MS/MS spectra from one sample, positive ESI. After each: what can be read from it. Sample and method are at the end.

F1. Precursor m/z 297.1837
69.0708 | 4.1 C5H9+
81.0699 | 7.9 C6H9+
93.0699 | 9.2 C7H9+
95.0855 | 8.3 C7H11+
105.0710 | 3.4 C8H9+
107.0492 | 4.9 C7H7O+
107.0855 | 9.9 C8H11+
109.1013 | 5.7 C8H13+
119.0857 | 7.8 C9H11+
121.1014 | 8.4 C9H13+
131.0856 | 19.3 C10H11+
133.0650 | 5.1 C9H9O+
133.1013 | 8.5 C10H13+
143.0875 | 5.0
145.1013 | 60.6 C11H13+
146.1046 | 7.5
147.1172 | 5.0 C11H15+
155.0856 | 4.6 C12H11+
157.1011 | 13.5 C12H13+
159.1191 | 5.9
169.1014 | 4.9 C13H13+
171.1167 | 17.2 C13H15+
181.1039 | 4.0
183.1167 | 6.9 C14H15+
195.1171 | 18.6 C15H15+
197.1331 | 7.5 C15H17+
209.1325 | 10.5 C16H17+
211.1487 | 4.9 C16H19+
223.1513 | 3.1
236.1557 | 15.8 C18H20+•
237.1658 | 7.0
251.1790 | 29.0 C19H23+
252.1825 | 8.1
253.1947 | 17.2 C19H25+
282.1609 | 12.5 C19H22O2+•
297.1841 | 100.0 C20H25O2+ (precursor)
What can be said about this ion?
Ion formula C20H25O2+; adduct and structure open. Confidence 1.00. Retention 233 s.

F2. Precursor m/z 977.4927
105.0707 | 2.0
119.0870 | 2.2
121.1026 | 2.3
145.1033 | 2.1
147.1190 | 2.8
159.1189 | 2.7
161.1347 | 2.3
199.1511 | 2.7
213.1671 | 5.3 C13H25S+
227.1829 | 2.3
241.1991 | 3.8
245.1571 | 3.1
247.1729 | 2.6
261.1894 | 2.6
319.2469 | 3.1
337.2520 | 6.2 C24H33O+
355.2008 | 3.1
355.2630 | 100.0 C24H35O2+
356.2665 | 25.2
357.2788 | 3.1
373.2086 | 2.5
373.2737 | 83.2 C24H37O3+
374.2771 | 21.5
Annotation?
Ion formula C48H81O16S2+; adduct and structure open. Class: Steroids and steroid derivatives. Confidence 1.00. Retention 231 s.
Chance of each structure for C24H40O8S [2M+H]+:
  Cholic acid 3-sulfate, CC(CCC(=O)O)C1CCC2C3C(O)CC4CC(OS(=O)(=O)O)CCC4(C)C3CC(O)C12C 13%
  something else 87%

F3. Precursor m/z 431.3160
81.0700 | 13.8 C6H9+
93.0699 | 9.6 C7H9+
95.0855 | 19.2 C7H11+
105.0699 | 9.8 C8H9+
107.0855 | 15.4 C8H11+
109.1012 | 11.0 C8H13+
115.0390 | 5.2 C5H7O3+
119.0857 | 14.4 C9H11+
121.1012 | 10.3 C9H13+
131.0858 | 7.4 C10H11+
133.1013 | 11.6 C10H13+
135.1170 | 7.9 C10H15+
145.1013 | 17.9 C11H13+
147.1169 | 12.7 C11H15+
149.1326 | 4.7 C11H17+
157.1033 | 6.6
159.1189 | 18.1
161.1323 | 8.0 C12H17+
171.1166 | 8.6 C13H15+
173.1326 | 8.6 C13H17+
185.1327 | 6.4 C14H17+
187.1483 | 6.4 C14H19+
199.1483 | 11.1 C15H19+
201.1642 | 7.0 C15H21+
213.1637 | 16.2 C16H21+
215.1795 | 4.9 C16H23+
227.1793 | 13.0 C17H23+
241.1950 | 10.6 C18H25+
253.1955 | 6.0 C19H25+
255.2100 | 11.5 C19H27+
305.2099 | 5.1 C19H29O3+
395.2948 | 7.9 C27H39O2+
413.3050 | 100.0 C27H41O3+
414.3083 | 36.1
415.3156 | 6.7
431.3207 | 10.9 C27H43O4+ (precursor)
Which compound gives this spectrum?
Ion formula C27H43O4+; adduct and structure open. Class: Steroids and steroid derivatives. Confidence 1.00. Retention 235 s.

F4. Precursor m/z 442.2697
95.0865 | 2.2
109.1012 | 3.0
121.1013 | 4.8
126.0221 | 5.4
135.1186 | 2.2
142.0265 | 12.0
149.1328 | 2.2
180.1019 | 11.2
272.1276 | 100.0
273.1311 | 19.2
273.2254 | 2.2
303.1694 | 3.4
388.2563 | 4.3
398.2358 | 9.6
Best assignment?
No annotation. Retention 236 s.

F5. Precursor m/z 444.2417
69.0702 | 8.8 C5H9+
81.0701 | 12.0 C6H9+
93.0709 | 8.8 C7H9+
95.0855 | 17.1 C7H11+
107.0855 | 14.1 C8H11+
109.1012 | 34.4 C8H13+
119.0857 | 8.2 C9H11+
121.1013 | 52.6 C9H13+
123.1168 | 8.2 C9H15+
126.0221 | 69.2 C2H8NO3S+
133.1030 | 9.5
135.1169 | 16.3 C10H15+
139.1137 | 7.5
142.0266 | 8.8
145.1017 | 7.8 C11H13+
147.1170 | 9.8 C11H15+
149.1324 | 24.7 C11H17+
159.1190 | 9.9 C9H19S+
161.1327 | 11.8 C12H17+
175.1485 | 9.5 C13H19+
177.1280 | 7.9 C12H17O+
180.1020 | 7.8 C10H14NO2+
191.1435 | 16.6 C13H19O+
222.0829 | 7.7
250.1110 | 9.9 C10H20NO4S+
255.2104 | 9.2 C19H27+
264.1259 | 23.0 C11H22NO4S+
272.1275 | 13.1 C13H20O6+•
273.1310 | 27.9
273.2256 | 17.9 C16H33OS+
274.1333 | 7.3
301.2148 | 15.3 C20H29O2+
316.1567 | 21.8 C15H26NO4S+
398.2361 | 100.0 C21H36NO4S+
399.2392 | 24.7
426.2302 | 14.1 C22H36NO5S+
Best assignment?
Likely formula C22H37NO6S ([M+H]+, ion C22H38NO6S+). Class: Prenol lipids. Confidence 0.85. Retention 235 s.

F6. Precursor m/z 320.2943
58.0656 | 13.5 C3H8N+
91.0542 | 43.5 C7H7+
92.0575 | 3.3
95.0856 | 1.1
105.0698 | 0.9
124.0759 | 1.4
150.0913 | 1.1
228.2319 | 22.0 C14H30NO+
229.2356 | 3.5
257.1898 | 1.1
320.2942 | 100.0 C21H38NO+ (precursor)
Identity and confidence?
Likely formula C21H38NO ([M]+, ion C21H38NO+). Class: Benzene and substituted derivatives. Confidence 0.94. Retention 232 s.
Chance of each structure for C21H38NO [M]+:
  benzyl-(12-hydroxydodecyl)-dimethylazanium, C[N+](C)(CCCCCCCCCCCCO)Cc1ccccc1 49%
  benzyl-(11-hydroxydodecyl)-dimethylazanium, CC(O)CCCCCCCCCC[N+](C)(C)Cc1ccccc1 8%
  benzyl-(2-hydroxydodecyl)-dimethylazanium, CCCCCCCCCCC(O)C[N+](C)(C)Cc1ccccc1 5%
  something else 38%

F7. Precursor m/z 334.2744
58.0656 | 16.4 C3H8N+
81.0700 | 6.1 C6H9+
91.0542 | 46.9 C7H7+
92.0584 | 2.9
93.0708 | 2.7 C7H9+
95.0855 | 6.3 C7H11+
105.0710 | 2.5 C8H9+
107.0855 | 5.0 C8H11+
109.1025 | 4.7
113.0973 | 2.4 C7H13O+
119.0870 | 2.7
121.1028 | 3.6
133.1029 | 4.9
135.0822 | 2.6
135.1186 | 3.5
137.0600 | 4.7 C8H9O2+
145.1031 | 2.7
147.1169 | 4.5 C11H15+
149.1346 | 2.6
157.1033 | 2.5
159.1192 | 2.6
161.1347 | 2.3
211.1156 | 2.4
242.2117 | 23.6 C14H28NO2+
243.2136 | 4.8
253.1944 | 3.0 C19H25+
270.1926 | 4.8
271.2090 | 5.7
279.2357 | 2.7
287.2051 | 2.7
288.2084 | 2.5
289.2139 | 3.9
299.2049 | 2.3
316.1970 | 4.5
317.2147 | 3.4
334.2733 | 100.0 C21H36NO2+ (precursor)
Annotation?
Likely formula C21H36NO2 ([M]+, ion C21H36NO2+). Class: Benzene and substituted derivatives. Confidence 0.91. Retention 235 s.
Chance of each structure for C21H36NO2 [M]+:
  C[N+](C)(CCCCCCCCCCCC(=O)O)Cc1ccccc1 (in silico) 22%
  something else 78%

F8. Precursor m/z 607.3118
148.0757 | 22.9 C9H10NO+
150.0915 | 2.6
166.0862 | 100.0 C9H12NO2+
167.0898 | 9.1
168.1020 | 9.2 C9H14NO2+
180.1019 | 18.8 C10H14NO2+
273.1590 | 5.2 C16H21N2O2+
287.1381 | 2.7
291.1695 | 25.1 C16H23N2O3+
292.1726 | 4.7
293.1848 | 3.1
301.1537 | 3.5
303.1689 | 5.7 C17H23N2O3+
305.1481 | 3.5
Identity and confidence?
Ion formula C33H43N4O7+; adduct and structure open. Class: Tetrapyrroles and derivatives. Confidence 0.97. Retention 233 s.

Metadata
Organism or sample type: Mus musculus
Mass spectrometer: Q-Exactive
Preparation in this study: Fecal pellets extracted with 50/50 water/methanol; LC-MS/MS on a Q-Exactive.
Sample: medium: high-fat diet; time: collection 4; cage: 2; genotype: LDLR knockout; extract: 50/50 water/methanol; treatment: intermittent hypoxia (IHH); dose: 8 weeks; material: feces; setting: In chamber; latitude and longitude as deposited: 32.84 N, 117.26 W
Title: Mouse Fecal Metabolites
Repository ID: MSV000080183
